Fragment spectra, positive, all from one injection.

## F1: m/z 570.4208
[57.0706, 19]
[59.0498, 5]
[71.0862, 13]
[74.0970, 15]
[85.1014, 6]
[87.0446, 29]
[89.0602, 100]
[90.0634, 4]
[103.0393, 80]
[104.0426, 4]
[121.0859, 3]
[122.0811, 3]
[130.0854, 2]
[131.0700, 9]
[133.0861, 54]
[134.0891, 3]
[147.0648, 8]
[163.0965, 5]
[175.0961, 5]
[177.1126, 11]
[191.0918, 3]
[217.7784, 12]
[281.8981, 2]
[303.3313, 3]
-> C28H60NO10+; most likely C28H56O10 as [M+NH4]+. No structure assigned. It comes off at 9.6 min.
Chance of each structure for C28H56O10 [M+NH4]+: CCCCCCCCCCCCOC(=O)COCCOCCOCCOCCOCCOCCOCCO (in silico), p=0.12; CCCCCCCCCCCCOCCOCCOCCOCCOCCOCCOCCOCC(=O)O, p=0.05; something else, p=0.83
Peak assignments: 57.0706 C4H9+; 59.0498 C3H7O+; 71.0862 C5H11+; 85.1014 C6H13+; 87.0446 C4H7O2+; 89.0602 C4H9O2+; 103.0393 C4H7O3+; 131.0700 C6H11O3+; 133.0861 C6H13O3+; 147.0648 C6H11O4+; 163.0965 C7H15O4+; 175.0961 C8H15O4+; 177.1126 C8H17O4+

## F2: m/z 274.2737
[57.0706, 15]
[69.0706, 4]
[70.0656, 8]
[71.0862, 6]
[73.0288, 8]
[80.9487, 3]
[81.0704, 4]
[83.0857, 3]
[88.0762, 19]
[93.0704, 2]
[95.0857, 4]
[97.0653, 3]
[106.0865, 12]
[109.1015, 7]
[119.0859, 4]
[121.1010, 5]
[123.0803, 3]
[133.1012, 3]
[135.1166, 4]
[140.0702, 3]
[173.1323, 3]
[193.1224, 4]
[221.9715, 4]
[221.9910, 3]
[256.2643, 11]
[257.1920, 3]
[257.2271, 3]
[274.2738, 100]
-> The ion is C16H36NO2+. It comes off at 8.9 min.
Peak assignments: 57.0706 C4H9+; 69.0706 C5H9+; 71.0862 C5H11+; 73.0288 C3H5O2+; 81.0704 C6H9+ (C10H27NO2 lost); 83.0857 C6H11+ (C10H25NO2 lost); 93.0704 C7H9+ (C9H27NO2 lost); 95.0857 C7H11+ (C9H25NO2 lost); 97.0653 C6H9O+ (C10H27NO lost); 109.1015 C8H13+ (C8H23NO2 lost); 121.1010 C9H13+ (C7H23NO2 lost); 135.1166 C10H15+ (C6H21NO2 lost); 256.2643 C16H34NO+ (H2O lost); 274.2738 C16H36NO2+ precursor

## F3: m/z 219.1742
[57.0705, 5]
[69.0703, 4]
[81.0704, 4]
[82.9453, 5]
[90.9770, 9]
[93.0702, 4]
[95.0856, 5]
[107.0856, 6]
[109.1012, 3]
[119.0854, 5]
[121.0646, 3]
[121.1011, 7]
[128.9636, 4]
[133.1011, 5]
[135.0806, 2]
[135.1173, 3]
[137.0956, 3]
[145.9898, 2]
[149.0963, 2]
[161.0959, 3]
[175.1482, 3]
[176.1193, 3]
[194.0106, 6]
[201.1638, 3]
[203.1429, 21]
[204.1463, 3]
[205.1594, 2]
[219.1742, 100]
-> The ion is C15H23O+. It comes off at 8.9 min.
Chance of each structure for C15H22O [M+H]+: beta-Sinensal, C=CC(=C)CCC=C(C)CCC=C(C)C=O, p=0.11; something else, p=0.89
Peak assignments: 57.0705 C4H9+ (C11H14O lost); 69.0703 C5H9+ (C10H14O lost); 81.0704 C6H9+ (C9H14O lost); 93.0702 C7H9+ (C8H14O lost); 95.0856 C7H11+ (C8H12O lost); 107.0856 C8H11+ (C7H12O lost); 109.1012 C8H13+ (C7H10O lost); 119.0854 C9H11+ (C6H12O lost); 121.0646 C8H9O+ (C7H14 lost); 121.1011 C9H13+ (C6H10O lost); 133.1011 C10H13+ (C5H10O lost); 135.0806 C9H11O+ (C6H12 lost); 135.1173 C10H15+ (C5H8O lost); 137.0956 C9H13O+ (C6H10 lost); 149.0963 C10H13O+ (C5H10 lost); 161.0959 C11H13O+ (C4H10 lost); 175.1482 C13H19+ (C2H4O lost); 176.1193 C12H16O+•; 201.1638 C15H21+ (H2O lost); 203.1429 C14H19O+ (CH4 lost); 205.1594 C14H21O+ (CH2 lost); 219.1742 C15H23O+ precursor

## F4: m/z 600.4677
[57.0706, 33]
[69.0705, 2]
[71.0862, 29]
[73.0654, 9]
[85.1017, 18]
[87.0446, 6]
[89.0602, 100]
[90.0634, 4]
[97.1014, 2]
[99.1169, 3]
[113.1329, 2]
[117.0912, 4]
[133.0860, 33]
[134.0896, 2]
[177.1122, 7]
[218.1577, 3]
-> Level 2: Polidocanol | C30H62O10 | [M+NH4]+ | CCCCCCCCCCCCOCCOCCOCCOCCOCCOCCOCCOCCOCCO Chain isomers are possible. It comes off at 9.2 min.
Peak assignments: 57.0706 C4H9+; 69.0705 C5H9+; 71.0862 C5H11+; 73.0654 C4H9O+; 85.1017 C6H13+; 87.0446 C4H7O2+; 89.0602 C4H9O2+; 97.1014 C7H13+; 99.1169 C7H15+; 113.1329 C8H17+; 117.0912 C6H13O2+; 133.0860 C6H13O3+; 177.1122 C8H17O4+

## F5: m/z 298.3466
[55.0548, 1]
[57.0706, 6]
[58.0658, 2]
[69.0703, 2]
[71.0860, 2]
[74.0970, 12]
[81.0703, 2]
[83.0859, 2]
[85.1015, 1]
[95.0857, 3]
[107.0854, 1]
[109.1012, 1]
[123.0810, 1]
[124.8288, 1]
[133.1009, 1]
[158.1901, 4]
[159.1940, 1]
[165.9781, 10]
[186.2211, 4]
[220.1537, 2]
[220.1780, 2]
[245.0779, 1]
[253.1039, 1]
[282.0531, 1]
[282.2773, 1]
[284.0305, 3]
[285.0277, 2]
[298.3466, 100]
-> The ion is C20H44N+. It comes off at 9.4 min.
Peak assignments: 55.0548 C4H7+; 57.0706 C4H9+; 58.0658 C3H8N+; 69.0703 C5H9+; 71.0860 C5H11+; 74.0970 C4H12N+; 83.0859 C6H11+; 85.1015 C6H13+; 158.1901 C10H24N+ (C10H20 lost); 298.3466 C20H44N+ precursor

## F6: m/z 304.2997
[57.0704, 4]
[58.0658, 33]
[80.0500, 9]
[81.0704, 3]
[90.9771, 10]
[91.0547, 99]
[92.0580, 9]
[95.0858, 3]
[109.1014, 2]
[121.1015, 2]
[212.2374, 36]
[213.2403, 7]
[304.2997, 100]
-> Benzododecinium, CCCCCCCCCCCC[N+](C)(C)Cc1ccccc1 or a close isomer (C21H38N, [M]+). Class: Benzene and substituted derivatives. It comes off at 9.1 min.
Chance of each structure for C21H38N [M]+: Benzododecinium, CCCCCCCCCCCC[N+](C)(C)Cc1ccccc1, p=0.93; something else, p=0.07
Peak assignments: 58.0658 C3H8N+; 80.0500 C5H6N+; 91.0547 C7H7+; 212.2374 C14H30N+ (C7H8 lost); 304.2997 C21H38N+ precursor

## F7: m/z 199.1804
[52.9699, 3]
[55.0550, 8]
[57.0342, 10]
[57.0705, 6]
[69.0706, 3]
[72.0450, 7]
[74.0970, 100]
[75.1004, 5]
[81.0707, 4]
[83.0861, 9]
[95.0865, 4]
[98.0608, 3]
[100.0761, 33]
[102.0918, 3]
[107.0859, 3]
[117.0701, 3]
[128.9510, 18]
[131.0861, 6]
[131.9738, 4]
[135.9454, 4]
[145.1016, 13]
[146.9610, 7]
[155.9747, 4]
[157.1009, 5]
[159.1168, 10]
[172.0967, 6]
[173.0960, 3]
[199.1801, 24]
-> C11H23N2O+; most likely C11H22N2O as [M+H]+. No structure assigned. Class: Organic carbonic acids and derivatives. It comes off at 9.5 min.
Chance of each structure for C11H22N2O [M+H]+: 3-cyclohexyl-1,1-diethylurea, CCN(CC)C(=O)NC1CCCCC1, p=0.45; something else, p=0.55
Peak assignments: 55.0550 C4H7+ (C7H16N2O lost); 57.0342 C3H5O+ (C8H18N2 lost); 57.0705 C4H9+ (C7H14N2O lost); 72.0450 C3H6NO+ (C8H17N lost); 74.0970 C4H12N+ (C7H11NO lost); 81.0707 C6H9+ (C5H14N2O lost); 83.0861 C6H11+ (C5H12N2O lost); 100.0761 C5H10NO+ (C6H13N lost); 199.1801 C11H23N2O+ precursor

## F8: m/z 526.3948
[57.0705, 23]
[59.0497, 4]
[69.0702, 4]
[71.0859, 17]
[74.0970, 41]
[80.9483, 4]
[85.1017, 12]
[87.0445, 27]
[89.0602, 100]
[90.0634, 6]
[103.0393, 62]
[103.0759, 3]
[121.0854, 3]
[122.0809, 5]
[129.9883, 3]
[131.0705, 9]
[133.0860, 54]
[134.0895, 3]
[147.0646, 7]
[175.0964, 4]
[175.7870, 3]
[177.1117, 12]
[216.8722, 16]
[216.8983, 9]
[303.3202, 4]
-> The ion is C26H56NO9+. It comes off at 9.6 min.
Peak assignments: 57.0705 C4H9+; 59.0497 C3H7O+; 71.0859 C5H11+; 85.1017 C6H13+; 87.0445 C4H7O2+; 89.0602 C4H9O2+; 103.0393 C4H7O3+; 131.0705 C6H11O3+; 133.0860 C6H13O3+; 177.1117 C8H17O4+

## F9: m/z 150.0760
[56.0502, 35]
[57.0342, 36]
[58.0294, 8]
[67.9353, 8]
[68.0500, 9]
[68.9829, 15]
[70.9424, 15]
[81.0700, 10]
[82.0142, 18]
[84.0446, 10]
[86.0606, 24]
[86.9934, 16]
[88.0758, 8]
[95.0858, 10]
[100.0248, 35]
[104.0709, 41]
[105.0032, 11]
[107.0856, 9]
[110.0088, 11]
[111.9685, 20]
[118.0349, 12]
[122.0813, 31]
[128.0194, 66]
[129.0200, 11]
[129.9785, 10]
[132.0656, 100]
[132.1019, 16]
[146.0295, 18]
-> C5H12NO4+; most likely C5H11NO4 as [M+H]+. No structure assigned. It comes off at 9.0 min.
Peak assignments: 56.0502 C3H6N+ (C2H6O4 lost); 57.0342 C3H5O+ (C2H7NO3 lost); 58.0294 C2H4NO+ (C3H8O3 lost); 68.0500 C4H6N+ (CH6O4 lost); 84.0446 C4H6NO+ (CH6O3 lost); 86.0606 C4H8NO+ (CH2O2 + H2O lost); 88.0758 C4H10NO+ (CH2O3 lost); 104.0709 C4H10NO2+ (CH2O2 lost); 122.0813 C4H12NO3+ (CO lost); 132.0656 C5H10NO3+ (H2O lost)

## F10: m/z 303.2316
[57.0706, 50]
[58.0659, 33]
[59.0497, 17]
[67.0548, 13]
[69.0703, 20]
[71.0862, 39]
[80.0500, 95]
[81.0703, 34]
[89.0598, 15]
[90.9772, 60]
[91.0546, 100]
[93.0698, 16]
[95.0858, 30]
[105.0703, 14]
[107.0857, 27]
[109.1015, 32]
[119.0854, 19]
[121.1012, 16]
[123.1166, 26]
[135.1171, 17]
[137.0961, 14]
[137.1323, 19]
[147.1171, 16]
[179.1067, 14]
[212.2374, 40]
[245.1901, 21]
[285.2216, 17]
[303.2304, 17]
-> The ion is C20H31O2+. It comes off at 9.4 min.
Peak assignments: 57.0706 C4H9+; 59.0497 C3H7O+; 67.0548 C5H7+; 69.0703 C5H9+; 71.0862 C5H11+; 81.0703 C6H9+; 91.0546 C7H7+; 93.0698 C7H9+; 95.0858 C7H11+; 105.0703 C8H9+ (C12H22O2 lost); 107.0857 C8H11+ (C12H20O2 lost); 109.1015 C8H13+ (C12H18O2 lost); 119.0854 C9H11+ (C11H20O2 lost); 121.1012 C9H13+ (C11H18O2 lost); 123.1166 C9H15+ (C11H16O2 lost); 135.1171 C10H15+ (C10H16O2 lost); 137.0961 C9H13O+ (C11H18O lost); 137.1323 C10H17+ (C10H14O2 lost); 147.1171 C11H15+ (C9H16O2 lost); 179.1067 C11H15O2+ (C9H16 lost); 245.1901 C17H25O+ (C3H6O lost); 285.2216 C20H29O+ (H2O lost); 303.2304 C20H31O2+ precursor

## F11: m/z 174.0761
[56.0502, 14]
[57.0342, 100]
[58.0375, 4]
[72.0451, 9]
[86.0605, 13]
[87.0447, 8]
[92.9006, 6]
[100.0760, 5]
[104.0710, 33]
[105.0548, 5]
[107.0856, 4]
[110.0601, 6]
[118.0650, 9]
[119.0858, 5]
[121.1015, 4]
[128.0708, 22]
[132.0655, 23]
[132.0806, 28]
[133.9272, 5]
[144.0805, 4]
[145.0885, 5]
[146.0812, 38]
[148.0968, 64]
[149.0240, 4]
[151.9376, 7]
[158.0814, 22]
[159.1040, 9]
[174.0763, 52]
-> The ion is C7H12NO4+. It comes off at 8.9 min.
Peak assignments: 56.0502 C3H6N+ (C4H6O4 lost); 57.0342 C3H5O+ (C4H7NO3 lost); 72.0451 C3H6NO+ (C4H6O3 lost); 86.0605 C4H8NO+ (C3H4O3 lost); 87.0447 C4H7O2+ (C3H5NO2 lost); 100.0760 C5H10NO+ (C2H2O3 lost); 104.0710 C4H10NO2+ (C3H2O2 lost); 105.0548 C4H9O3+ (C3H3NO lost); 110.0601 C6H8NO+ (CH2O2 + H2O lost); 128.0708 C6H10NO2+ (CH2O2 lost); 132.0655 C5H10NO3+ (C2H2O lost); 146.0812 C6H12NO3+ (CO lost); 174.0763 C7H12NO4+ precursor

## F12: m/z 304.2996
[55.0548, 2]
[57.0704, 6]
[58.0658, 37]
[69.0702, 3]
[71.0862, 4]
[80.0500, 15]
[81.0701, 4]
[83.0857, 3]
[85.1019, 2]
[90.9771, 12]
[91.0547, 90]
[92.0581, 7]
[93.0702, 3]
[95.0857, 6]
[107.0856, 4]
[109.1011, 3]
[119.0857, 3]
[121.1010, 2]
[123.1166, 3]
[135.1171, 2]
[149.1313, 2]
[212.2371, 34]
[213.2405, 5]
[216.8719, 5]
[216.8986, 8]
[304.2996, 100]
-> Benzododecinium, CCCCCCCCCCCC[N+](C)(C)Cc1ccccc1 or a close isomer (C21H38N, [M]+). Class: Benzene and substituted derivatives. It comes off at 9.2 min.
Chance of each structure for C21H38N [M]+: Benzododecinium, CCCCCCCCCCCC[N+](C)(C)Cc1ccccc1, p=0.91; something else, p=0.09
Peak assignments: 57.0704 C4H9+; 58.0658 C3H8N+; 71.0862 C5H11+; 80.0500 C5H6N+; 81.0701 C6H9+; 91.0547 C7H7+; 95.0857 C7H11+; 107.0856 C8H11+ (C13H27N lost); 212.2371 C14H30N+ (C7H8 lost); 304.2996 C21H38N+ precursor

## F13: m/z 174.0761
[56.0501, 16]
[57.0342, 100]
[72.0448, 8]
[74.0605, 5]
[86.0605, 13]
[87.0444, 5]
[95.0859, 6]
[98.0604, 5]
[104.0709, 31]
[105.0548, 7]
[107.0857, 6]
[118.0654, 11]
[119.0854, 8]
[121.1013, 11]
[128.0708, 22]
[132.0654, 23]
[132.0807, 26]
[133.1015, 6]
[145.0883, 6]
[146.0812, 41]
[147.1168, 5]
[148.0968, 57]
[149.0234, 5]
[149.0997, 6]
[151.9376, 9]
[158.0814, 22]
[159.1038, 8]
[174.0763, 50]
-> The ion is C7H12NO4+. It comes off at 9.3 min.
Peak assignments: 56.0501 C3H6N+ (C4H6O4 lost); 57.0342 C3H5O+ (C4H7NO3 lost); 72.0448 C3H6NO+ (C4H6O3 lost); 74.0605 C3H8NO+ (C4H4O3 lost); 86.0605 C4H8NO+ (C3H4O3 lost); 87.0444 C4H7O2+ (C3H5NO2 lost); 98.0604 C5H8NO+ (C2H4O3 lost); 104.0709 C4H10NO2+ (C3H2O2 lost); 105.0548 C4H9O3+ (C3H3NO lost); 128.0708 C6H10NO2+ (CH2O2 lost); 132.0654 C5H10NO3+ (C2H2O lost); 146.0812 C6H12NO3+ (CO lost); 174.0763 C7H12NO4+ precursor

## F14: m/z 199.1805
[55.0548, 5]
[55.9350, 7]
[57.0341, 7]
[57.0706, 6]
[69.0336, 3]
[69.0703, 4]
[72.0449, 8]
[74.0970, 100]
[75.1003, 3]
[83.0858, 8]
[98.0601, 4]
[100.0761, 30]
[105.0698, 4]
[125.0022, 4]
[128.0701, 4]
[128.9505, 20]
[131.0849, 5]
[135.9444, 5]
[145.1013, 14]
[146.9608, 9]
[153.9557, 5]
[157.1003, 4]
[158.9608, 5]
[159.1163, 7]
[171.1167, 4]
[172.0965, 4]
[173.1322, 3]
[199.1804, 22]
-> C11H23N2O+; most likely C11H22N2O as [M+H]+. No structure assigned. Class: Organic carbonic acids and derivatives. It comes off at 9.1 min.
Chance of each structure for C11H22N2O [M+H]+: 3-cyclohexyl-1,1-diethylurea, CCN(CC)C(=O)NC1CCCCC1, p=0.45; something else, p=0.55
Peak assignments: 55.0548 C4H7+ (C7H16N2O lost); 57.0341 C3H5O+ (C8H18N2 lost); 57.0706 C4H9+ (C7H14N2O lost); 72.0449 C3H6NO+ (C8H17N lost); 74.0970 C4H12N+ (C7H11NO lost); 83.0858 C6H11+ (C5H12N2O lost); 100.0761 C5H10NO+ (C6H13N lost); 199.1804 C11H23N2O+ precursor

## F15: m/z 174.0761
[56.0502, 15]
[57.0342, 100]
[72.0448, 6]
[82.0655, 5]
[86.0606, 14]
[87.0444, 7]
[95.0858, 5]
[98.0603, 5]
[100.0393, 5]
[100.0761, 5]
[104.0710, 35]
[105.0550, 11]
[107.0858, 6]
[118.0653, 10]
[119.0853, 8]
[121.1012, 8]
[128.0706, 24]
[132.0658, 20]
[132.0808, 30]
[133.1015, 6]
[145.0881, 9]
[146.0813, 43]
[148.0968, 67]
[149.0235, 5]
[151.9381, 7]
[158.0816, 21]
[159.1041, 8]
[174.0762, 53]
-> The ion is C7H12NO4+. It comes off at 9.4 min.
Peak assignments: 56.0502 C3H6N+ (C4H6O4 lost); 57.0342 C3H5O+ (C4H7NO3 lost); 72.0448 C3H6NO+ (C4H6O3 lost); 82.0655 C5H8N+ (C2H4O4 lost); 86.0606 C4H8NO+ (C3H4O3 lost); 87.0444 C4H7O2+ (C3H5NO2 lost); 98.0603 C5H8NO+ (C2H4O3 lost); 100.0393 C4H6NO2+ (C3H6O2 lost); 100.0761 C5H10NO+ (C2H2O3 lost); 104.0710 C4H10NO2+ (C3H2O2 lost); 105.0550 C4H9O3+ (C3H3NO lost); 128.0706 C6H10NO2+ (CH2O2 lost); 132.0658 C5H10NO3+ (C2H2O lost); 146.0813 C6H12NO3+ (CO lost); 174.0762 C7H12NO4+ precursor

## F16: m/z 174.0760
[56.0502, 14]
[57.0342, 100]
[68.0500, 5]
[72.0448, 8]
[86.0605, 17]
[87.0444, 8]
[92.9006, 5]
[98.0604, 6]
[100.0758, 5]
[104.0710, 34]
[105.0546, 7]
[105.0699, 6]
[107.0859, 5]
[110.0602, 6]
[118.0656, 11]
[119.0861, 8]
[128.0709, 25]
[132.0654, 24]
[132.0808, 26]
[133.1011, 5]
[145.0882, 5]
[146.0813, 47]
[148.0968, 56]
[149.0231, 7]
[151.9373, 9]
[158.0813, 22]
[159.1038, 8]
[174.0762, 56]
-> The ion is C7H12NO4+. It comes off at 9.0 min.
Peak assignments: 56.0502 C3H6N+ (C4H6O4 lost); 57.0342 C3H5O+ (C4H7NO3 lost); 68.0500 C4H6N+ (C3H6O4 lost); 72.0448 C3H6NO+ (C4H6O3 lost); 86.0605 C4H8NO+ (C3H4O3 lost); 87.0444 C4H7O2+ (C3H5NO2 lost); 98.0604 C5H8NO+ (C2H4O3 lost); 100.0758 C5H10NO+ (C2H2O3 lost); 104.0710 C4H10NO2+ (C3H2O2 lost); 105.0546 C4H9O3+ (C3H3NO lost); 110.0602 C6H8NO+ (CH2O2 + H2O lost); 128.0709 C6H10NO2+ (CH2O2 lost); 132.0654 C5H10NO3+ (C2H2O lost); 146.0813 C6H12NO3+ (CO lost); 174.0762 C7H12NO4+ precursor

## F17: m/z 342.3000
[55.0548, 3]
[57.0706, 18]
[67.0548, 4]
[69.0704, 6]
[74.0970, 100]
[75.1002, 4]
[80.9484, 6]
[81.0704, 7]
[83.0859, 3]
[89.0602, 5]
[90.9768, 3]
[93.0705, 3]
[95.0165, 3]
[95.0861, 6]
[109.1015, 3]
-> The ion is C20H40NO3+. It comes off at 9.3 min.
Peak assignments: 57.0706 C4H9+; 67.0548 C5H7+; 69.0704 C5H9+; 74.0970 C4H12N+; 81.0704 C6H9+; 95.0861 C7H11+

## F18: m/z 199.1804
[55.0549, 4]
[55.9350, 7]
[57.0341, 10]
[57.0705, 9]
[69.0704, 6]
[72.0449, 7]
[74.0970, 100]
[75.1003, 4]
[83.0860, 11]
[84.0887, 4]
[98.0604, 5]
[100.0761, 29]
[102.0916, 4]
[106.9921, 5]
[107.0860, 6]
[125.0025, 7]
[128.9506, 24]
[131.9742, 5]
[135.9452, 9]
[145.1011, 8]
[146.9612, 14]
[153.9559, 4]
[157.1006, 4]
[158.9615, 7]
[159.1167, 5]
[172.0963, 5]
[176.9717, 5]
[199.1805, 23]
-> C11H23N2O+; most likely C11H22N2O as [M+H]+. No structure assigned. It comes off at 8.9 min.
Chance of each structure for C11H22N2O [M+H]+: 3-cyclohexyl-1,1-diethylurea, CCN(CC)C(=O)NC1CCCCC1, p=0.45; something else, p=0.55
Peak assignments: 57.0341 C3H5O+ (C8H18N2 lost); 57.0705 C4H9+ (C7H14N2O lost); 69.0704 C5H9+ (C6H14N2O lost); 72.0449 C3H6NO+ (C8H17N lost); 74.0970 C4H12N+ (C7H11NO lost); 83.0860 C6H11+ (C5H12N2O lost); 98.0604 C5H8NO+ (C6H15N lost); 100.0761 C5H10NO+ (C6H13N lost); 102.0916 C5H12NO+ (C6H11N lost); 107.0860 C8H11+ (C3H12N2O lost); 199.1805 C11H23N2O+ precursor

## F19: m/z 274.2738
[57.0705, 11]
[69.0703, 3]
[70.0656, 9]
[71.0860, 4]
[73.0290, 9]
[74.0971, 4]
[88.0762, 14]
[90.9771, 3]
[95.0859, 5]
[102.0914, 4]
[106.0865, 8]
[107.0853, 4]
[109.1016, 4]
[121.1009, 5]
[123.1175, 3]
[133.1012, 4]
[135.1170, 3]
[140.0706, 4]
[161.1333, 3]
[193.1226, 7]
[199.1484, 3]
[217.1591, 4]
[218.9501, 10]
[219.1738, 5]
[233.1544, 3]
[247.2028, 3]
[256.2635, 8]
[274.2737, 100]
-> The ion is C16H36NO2+. It comes off at 9.0 min.
Peak assignments: 57.0705 C4H9+; 69.0703 C5H9+; 71.0860 C5H11+; 73.0290 C3H5O2+; 95.0859 C7H11+ (C9H25NO2 lost); 107.0853 C8H11+ (C8H25NO2 lost); 109.1016 C8H13+ (C8H23NO2 lost); 121.1009 C9H13+ (C7H23NO2 lost); 123.1175 C9H15+ (C7H21NO2 lost); 135.1170 C10H15+ (C6H21NO2 lost); 256.2635 C16H34NO+ (H2O lost); 274.2737 C16H36NO2+ precursor

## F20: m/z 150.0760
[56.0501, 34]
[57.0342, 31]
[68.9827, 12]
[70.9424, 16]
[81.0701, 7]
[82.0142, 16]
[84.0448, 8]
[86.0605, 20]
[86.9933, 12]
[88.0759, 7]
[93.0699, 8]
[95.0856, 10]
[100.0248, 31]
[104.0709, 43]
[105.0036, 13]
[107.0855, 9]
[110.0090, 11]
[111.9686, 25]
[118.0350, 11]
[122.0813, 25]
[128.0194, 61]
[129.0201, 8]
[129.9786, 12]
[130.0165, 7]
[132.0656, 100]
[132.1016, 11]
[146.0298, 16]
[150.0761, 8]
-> C5H12NO4+; most likely C5H11NO4 as [M+H]+. No structure assigned. It comes off at 8.9 min.
Peak assignments: 56.0501 C3H6N+ (C2H6O4 lost); 57.0342 C3H5O+ (C2H7NO3 lost); 84.0448 C4H6NO+ (CH6O3 lost); 86.0605 C4H8NO+ (CH2O2 + H2O lost); 88.0759 C4H10NO+ (CH2O3 lost); 104.0709 C4H10NO2+ (CH2O2 lost); 122.0813 C4H12NO3+ (CO lost); 132.0656 C5H10NO3+ (H2O lost); 150.0761 C5H12NO4+ precursor

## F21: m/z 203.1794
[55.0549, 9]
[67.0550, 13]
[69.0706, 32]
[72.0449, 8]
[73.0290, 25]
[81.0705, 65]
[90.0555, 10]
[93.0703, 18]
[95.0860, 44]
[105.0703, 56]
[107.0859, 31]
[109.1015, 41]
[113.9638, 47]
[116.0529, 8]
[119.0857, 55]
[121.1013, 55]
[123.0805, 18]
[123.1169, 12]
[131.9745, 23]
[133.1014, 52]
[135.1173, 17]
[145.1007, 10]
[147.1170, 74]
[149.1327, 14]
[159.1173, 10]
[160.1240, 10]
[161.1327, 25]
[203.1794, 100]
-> The ion is C15H23+. It comes off at 9.4 min.
Peak assignments: 55.0549 C4H7+ (C11H16 lost); 67.0550 C5H7+ (C10H16 lost); 69.0706 C5H9+ (C10H14 lost); 81.0705 C6H9+ (C9H14 lost); 93.0703 C7H9+ (C8H14 lost); 95.0860 C7H11+ (C8H12 lost); 105.0703 C8H9+ (C7H14 lost); 107.0859 C8H11+ (C7H12 lost); 109.1015 C8H13+ (C7H10 lost); 119.0857 C9H11+ (C6H12 lost); 121.1013 C9H13+ (C6H10 lost); 123.1169 C9H15+ (C6H8 lost); 133.1014 C10H13+ (C5H10 lost); 135.1173 C10H15+ (C5H8 lost); 145.1007 C11H13+ (C4H10 lost); 147.1170 C11H15+ (C4H8 lost); 149.1327 C11H17+ (C4H6 lost); 159.1173 C12H15+ (C3H8 lost); 161.1327 C12H17+ (C3H6 lost); 203.1794 C15H23+ precursor

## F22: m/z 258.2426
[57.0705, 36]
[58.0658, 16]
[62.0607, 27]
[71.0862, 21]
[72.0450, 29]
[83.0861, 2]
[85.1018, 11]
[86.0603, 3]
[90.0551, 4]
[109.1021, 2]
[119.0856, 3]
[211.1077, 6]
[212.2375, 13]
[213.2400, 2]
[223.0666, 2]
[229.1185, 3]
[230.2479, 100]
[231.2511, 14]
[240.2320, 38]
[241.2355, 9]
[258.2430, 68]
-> C15H32NO2+; most likely C15H31NO2 as [M+H]+. No structure assigned. Class: Carboxylic acids and derivatives. It comes off at 9.1 min.
Chance of each structure for C15H31NO2 [M+H]+: CCCCCCCCCCCCN(C=O)CCO (in silico), p=0.20; something else, p=0.80
Peak assignments: 57.0705 C4H9+; 58.0658 C3H8N+; 62.0607 C2H8NO+ (C13H24O lost); 71.0862 C5H11+ (C10H21NO2 lost); 72.0450 C3H6NO+ (C12H26O lost); 85.1018 C6H13+ (C9H19NO2 lost); 212.2375 C14H30N+ (CH2O2 lost); 230.2479 C14H32NO+ (CO lost); 240.2320 C15H30NO+ (H2O lost); 258.2430 C15H32NO2+ precursor

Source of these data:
Source given for the study: environmental samples
Acquired on: Q Exactive HF
Preparation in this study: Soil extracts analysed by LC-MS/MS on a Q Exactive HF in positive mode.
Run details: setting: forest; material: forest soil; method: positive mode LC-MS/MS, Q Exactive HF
Project: Tuebingen Forest Soil Meta-Metabolome
